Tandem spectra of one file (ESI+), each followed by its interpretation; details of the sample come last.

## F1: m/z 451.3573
++++ (>50%): m/z 163.1481 [C12H19+]
+++ (15-50%): m/z 123.0440 [C7H7O2+] 149.1325 [C11H17+] 451.3583 [C31H47O2+ precursor]
++ (4-15%): m/z 69.0701 [C5H9+] 81.0701 [C6H9+] 93.0699 [C7H9+] 95.0855 [C7H11+] 107.0856 [C8H11+] 109.1011 [C8H13+] 121.1010 [C9H13+] 123.1166 [C9H15+] 135.1169 [C10H15+] 137.0595 [C8H9O2+] 163.0755 [C10H11O2+] 177.0908 [C11H13O2+] 177.1642 [C13H21+] 191.1791 [C14H23+]
ID: Ion formula C31H47O2+; adduct and structure open. Class: Prenol lipids. tR 6.7 min.
Structure candidates, most likely first: CC(C)=CCCC(C)=CCCC(C)=CCCC(C)=CCCC(C)(O)CCc1cccc(O)c1O as [M+H-H2O]+ 0.05; coscinoquinol, (rel)-, CC(=CCc1cc(O)ccc1O)CCCC(C)=CCC1C(C)=CCC2C(C)(C)CCCC12C as [M+H]+ 0.05; CC(=CCc1cc(O)ccc1O)CCCC(C)C(O)CC1C(C)=CCC2C(C)(C)CCCC12C as [M+H-H2O]+ 0.05; CC(C)=CCCC(C)=CCCC(C)=CCCC(C)=CCCC1(C)CCc2cc(O)ccc2O1 as [M+H]+ 0.04; other 0.81

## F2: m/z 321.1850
++++ (>50%): m/z 119.0855 [C9H11+] 135.0804 [C9H11O+] 149.0962 [C10H13O+] 157.1012 [C12H13+] 185.0959 [C13H13O+] 277.1584 [C20H21O+ (loss of C2H4O)] 321.1860 [C22H25O2+ precursor]
+++ (15-50%): m/z 93.0697 [C7H9+] 95.0492 [C6H7O+] 105.0699 [C8H9+] 142.0778 [C11H10+•] 187.1113 [C13H15O+] 215.1064 [C14H15O2+] 237.1266 [C17H17O+ (loss of C5H8O)] 262.1348 [C19H18O+•] 273.1263 288.1501 [C21H20O+•] 303.1756
ID: Ion formula C22H25O2+; adduct and structure open. tR 6.7 min.

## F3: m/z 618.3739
++++ (>50%): m/z 86.0965 [C5H12N+] 146.9817 [C2H5NaO4P+] 435.3081 [C24H44NaO5+] 559.3009 [C26H49NaO9P+ (loss of C3H9N)]
+++ (15-50%): m/z 57.0704 [C4H9+] 618.3727 [C29H58NNaO9P+ precursor]
++ (4-15%): m/z 57.0340 [C3H5O+] 71.0859 [C5H11+] 85.1014 [C6H13+] 184.0736 445.2646
+ (<4%): m/z 98.9846 115.0382 155.0101 401.2437 417.6573 438.5305 540.6397
ID: Best ion formula, uncertain: C29H58NNaO9P+. tR 6.7 min.

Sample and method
Source given for the study: environmental samples
MS platform: Q Exactive
Study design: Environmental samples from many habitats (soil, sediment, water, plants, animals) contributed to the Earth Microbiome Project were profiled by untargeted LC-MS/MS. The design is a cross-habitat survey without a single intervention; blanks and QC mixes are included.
Sample metadata: method: C18 reversed-phase, positive mode, Q Exactive DDA
Project: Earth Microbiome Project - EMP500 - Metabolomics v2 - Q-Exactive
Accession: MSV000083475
